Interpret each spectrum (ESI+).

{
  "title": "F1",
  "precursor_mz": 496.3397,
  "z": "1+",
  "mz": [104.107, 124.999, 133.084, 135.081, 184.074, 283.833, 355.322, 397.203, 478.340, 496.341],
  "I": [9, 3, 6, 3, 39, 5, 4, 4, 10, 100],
  "label": ["C5H14NO+", "C2H6O4P+", "", "C9H11O+", "C5H15NO4P+", "", "C22H43O3+ (loss of C2H8NO4P)", "", "", "C24H51NO7P+ precursor"]
}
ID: The ion is C24H51NO7P+. Class: Glycerophospholipids. It comes off at 3.0 min.

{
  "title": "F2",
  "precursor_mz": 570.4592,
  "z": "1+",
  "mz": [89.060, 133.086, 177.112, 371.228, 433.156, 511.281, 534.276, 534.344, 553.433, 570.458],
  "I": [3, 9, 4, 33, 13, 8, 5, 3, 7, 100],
  "label": ["C4H9O2+", "C6H13O3+", "C8H17O4+", "C16H35O9+ (loss of C13H29N)", "", "", "", "", "C29H61O9+ (loss of NH3)", "C29H64NO9+ precursor"]
}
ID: Ion C29H64NO9+, likely [M+NH4]+ of C29H60O9; structure open. It comes off at 2.1 min.
Possible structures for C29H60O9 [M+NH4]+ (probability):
  CCCCCCCCCCCC(C)OCCOCCOCCOCCOCCOCCOCCOCCO: 0.23
  CCCCCCCCCCCCCOCCOCCOCCOCCOCCOCCOCCOCCO: 0.06
  CCCCCCC(CCCCCC)OCCOCCOCCOCCOCCOCCOCCOCCO (in silico): 0.03
  none of these: 0.68

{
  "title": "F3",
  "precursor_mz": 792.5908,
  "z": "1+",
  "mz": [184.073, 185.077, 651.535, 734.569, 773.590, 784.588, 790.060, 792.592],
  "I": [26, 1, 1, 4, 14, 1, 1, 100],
  "label": ["C5H15NO4P+", "", "", "", "", "", "", "C46H83NO7P+ precursor"]
}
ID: [M+H]+ of PC O-38:6, C46H82NO7P (rule-based lipid annotation). It comes off at 6.6 min.

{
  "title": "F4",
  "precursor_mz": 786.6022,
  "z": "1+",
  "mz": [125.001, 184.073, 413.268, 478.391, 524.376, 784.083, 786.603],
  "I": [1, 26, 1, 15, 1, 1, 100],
  "label": ["", "C5H15NO4P+", "", "C29H52NO4+", "", "", "C44H85NO8P+ precursor"]
}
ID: [M+H]+ of PC 36:2, C44H84NO8P (rule-based lipid annotation). It comes off at 11.2 min.

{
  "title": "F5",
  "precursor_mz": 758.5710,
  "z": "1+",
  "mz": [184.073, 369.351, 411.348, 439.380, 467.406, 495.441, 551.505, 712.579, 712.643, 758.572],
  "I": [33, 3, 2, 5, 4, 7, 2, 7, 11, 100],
  "label": ["C5H15NO4P+", "C27H45+", "C25H47O4+", "C27H51O4+", "C29H55O4+", "C31H59O4+", "C35H67O4+", "", "", "C42H81NO8P+ precursor"]
}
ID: Level 3: PC 34:2 | C42H80NO8P | [M+H]+. It comes off at 9.5 min.

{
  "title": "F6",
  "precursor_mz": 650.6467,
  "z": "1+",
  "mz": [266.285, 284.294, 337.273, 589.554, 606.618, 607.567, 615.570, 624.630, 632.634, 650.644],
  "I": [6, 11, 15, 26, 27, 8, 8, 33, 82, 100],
  "label": ["C18H36N+", "C18H38NO+", "C21H37O3+", "", "C40H80NO2+ (loss of C2H4O)", "", "", "C40H82NO3+ (loss of C2H2)", "C42H82NO2+ (loss of H2O)", "C42H84NO3+ precursor"]
}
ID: The ion is C42H84NO3+. It comes off at 8.7 min.

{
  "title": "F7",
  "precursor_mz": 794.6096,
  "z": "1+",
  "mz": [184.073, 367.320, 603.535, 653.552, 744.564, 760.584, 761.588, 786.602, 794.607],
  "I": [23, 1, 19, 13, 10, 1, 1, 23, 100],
  "label": ["C5H15NO4P+", "", "C39H71O4+ (loss of C7H14NO3P)", "", "C45H79NO5P+ (loss of CH6O2)", "", "", "", "C46H85NO7P+ precursor"]
}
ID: ether phosphatidylcholine; PC O-38:5; C46H84NO7P; [M+H]+. It comes off at 7.1 min.

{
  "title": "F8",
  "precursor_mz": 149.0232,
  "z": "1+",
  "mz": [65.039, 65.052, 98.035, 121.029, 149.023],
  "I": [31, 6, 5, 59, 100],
  "label": ["C5H5+ (loss of C3O3)", "", "", "C7H5O2+ (loss of CO)", "C8H5O3+ precursor"]
}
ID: The ion is C8H5O3+. Possibly formed in the source. It comes off at 3.5 min.

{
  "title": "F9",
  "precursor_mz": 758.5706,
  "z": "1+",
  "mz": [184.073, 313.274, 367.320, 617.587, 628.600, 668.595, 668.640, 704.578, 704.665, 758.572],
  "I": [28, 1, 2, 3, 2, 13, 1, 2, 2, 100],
  "label": ["C5H15NO4P+", "", "C23H43O3+", "C41H77O3+ (loss of CH4NO5P)", "", "", "", "", "", "C42H81NO8P+ precursor"]
}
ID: Fragments are those of a phosphatidylcholine. Mass fits PC 34:2, C42H80NO8P, as [M+H]+. It comes off at 8.2 min.

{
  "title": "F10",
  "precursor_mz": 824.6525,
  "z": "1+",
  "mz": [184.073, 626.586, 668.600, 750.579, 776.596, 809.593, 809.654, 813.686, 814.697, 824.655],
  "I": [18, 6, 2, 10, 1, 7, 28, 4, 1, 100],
  "label": ["C5H15NO4P+", "C42H76NO2+ (loss of C6H15O5P)", "C44H78NO3+ (loss of C4H13O4P)", "C44H81NO6P+ (loss of C4H10O)", "C46H83NO6P+ (loss of C2H8O)", "", "", "", "", "C48H91NO7P+ precursor"]
}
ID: [M+H]+ of PC O-40:4, C48H90NO7P (rule-based lipid annotation). It comes off at 7.8 min.

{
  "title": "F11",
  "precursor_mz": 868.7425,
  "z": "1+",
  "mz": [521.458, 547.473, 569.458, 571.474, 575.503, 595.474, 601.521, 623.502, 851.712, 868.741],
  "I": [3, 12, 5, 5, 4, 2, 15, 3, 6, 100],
  "label": ["C33H61O4+", "C35H63O4+", "C37H61O4+", "C37H63O4+", "C37H67O4+", "C39H63O4+", "C39H69O4+", "C41H67O4+", "C55H95O6+ (loss of NH3)", "C55H98NO6+ precursor"]
}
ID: Lipid: TG 52:6 (C55H94O6, [M+NH4]+). It comes off at 10.0 min.

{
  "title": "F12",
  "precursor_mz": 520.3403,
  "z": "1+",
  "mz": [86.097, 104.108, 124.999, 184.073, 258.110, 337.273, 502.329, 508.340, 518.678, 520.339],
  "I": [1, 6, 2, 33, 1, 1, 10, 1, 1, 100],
  "label": ["", "C5H14NO+", "C2H6O4P+", "C5H15NO4P+", "", "", "C26H49NO6P+ (loss of H2O)", "", "", "C26H51NO7P+ precursor"]
}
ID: lysophosphatidylcholine; LPC 18:2; C26H50NO7P; [M+H]+. It comes off at 1.5 min.

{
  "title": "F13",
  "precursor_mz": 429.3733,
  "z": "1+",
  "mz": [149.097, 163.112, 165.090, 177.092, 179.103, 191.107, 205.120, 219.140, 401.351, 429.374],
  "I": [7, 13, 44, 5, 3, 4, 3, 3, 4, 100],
  "label": ["C10H13O+", "C11H15O+", "C10H13O2+", "C11H13O2+", "", "C12H15O2+", "", "C14H19O2+", "", "C29H49O2+ precursor"]
}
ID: The ion is C29H49O2+. It comes off at 11.3 min.
Possible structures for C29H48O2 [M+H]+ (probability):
  Cc1c(C)c2c(c(C)c1O)CCC(C)(C=CCC(C)CCCC(C)CCCC(C)C)O2: 0.26
  none of these: 0.74

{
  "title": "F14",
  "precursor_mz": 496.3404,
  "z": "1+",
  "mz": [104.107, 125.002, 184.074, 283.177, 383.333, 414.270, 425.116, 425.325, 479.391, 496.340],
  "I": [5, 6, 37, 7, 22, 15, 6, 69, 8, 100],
  "label": ["C5H14NO+", "", "", "", "", "", "", "", "", "C24H51NO7P+ precursor"]
}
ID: Lipid: LPC 16:0 (C24H50NO7P, [M+H]+). It comes off at 3.5 min.

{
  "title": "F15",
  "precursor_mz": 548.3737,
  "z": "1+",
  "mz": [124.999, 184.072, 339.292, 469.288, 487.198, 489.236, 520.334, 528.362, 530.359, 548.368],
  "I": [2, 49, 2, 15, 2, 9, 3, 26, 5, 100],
  "label": ["C2H6O4P+", "C5H15NO4P+", "", "", "", "", "", "", "C28H53NO6P+ (loss of H2O)", "C28H55NO7P+ precursor"]
}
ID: [M+H]+ of LPC 20:2, C28H54NO7P (rule-based lipid annotation). It comes off at 1.9 min.

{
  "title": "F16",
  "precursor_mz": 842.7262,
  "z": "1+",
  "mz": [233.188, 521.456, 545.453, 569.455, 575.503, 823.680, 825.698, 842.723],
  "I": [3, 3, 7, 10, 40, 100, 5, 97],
  "label": ["", "", "C35H61O4+", "C37H61O4+", "C37H67O4+", "", "C53H93O6+ (loss of NH3)", "C53H96NO6+ precursor"]
}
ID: Lipid: TG 50:5 (C53H92O6, [M+NH4]+). It comes off at 10.0 min.

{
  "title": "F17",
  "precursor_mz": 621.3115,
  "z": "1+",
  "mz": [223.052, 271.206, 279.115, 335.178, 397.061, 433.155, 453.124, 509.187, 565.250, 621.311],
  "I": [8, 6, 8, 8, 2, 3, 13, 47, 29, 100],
  "label": ["", "C19H27O+", "", "", "C17H19O7P2+", "C19H31O7P2+ (loss of C14H20)", "C21H27O7P2+ (loss of C12H24)", "C25H35O7P2+ (loss of C8H16)", "C29H43O7P2+ (loss of C4H8)", "C33H51O7P2+ precursor"]
}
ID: Ion C33H51O7P2+, likely [M+H]+ of C33H50O7P2; structure open. Class: Benzene and substituted derivatives. It comes off at 4.7 min.
Possible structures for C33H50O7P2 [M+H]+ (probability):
  CC(C)(C)c1ccc(OP2OCC3(CO2)COP(=O)(Oc2ccc(C(C)(C)C)cc2C(C)(C)C)OC3)c(C(C)(C)C)c1: 0.30
  CC(C)(C)c1ccc(OP2(=O)OCC3(CO2)COP(=O)(c2ccc(C(C)(C)C)cc2C(C)(C)C)OC3)c(C(C)(C)C)c1 (in silico): 0.04
  none of these: 0.66

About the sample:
Species: Mus musculus
Sample metadata: time: 10 months; treatment: maternal control diet plus BPA; material: plasma
Title: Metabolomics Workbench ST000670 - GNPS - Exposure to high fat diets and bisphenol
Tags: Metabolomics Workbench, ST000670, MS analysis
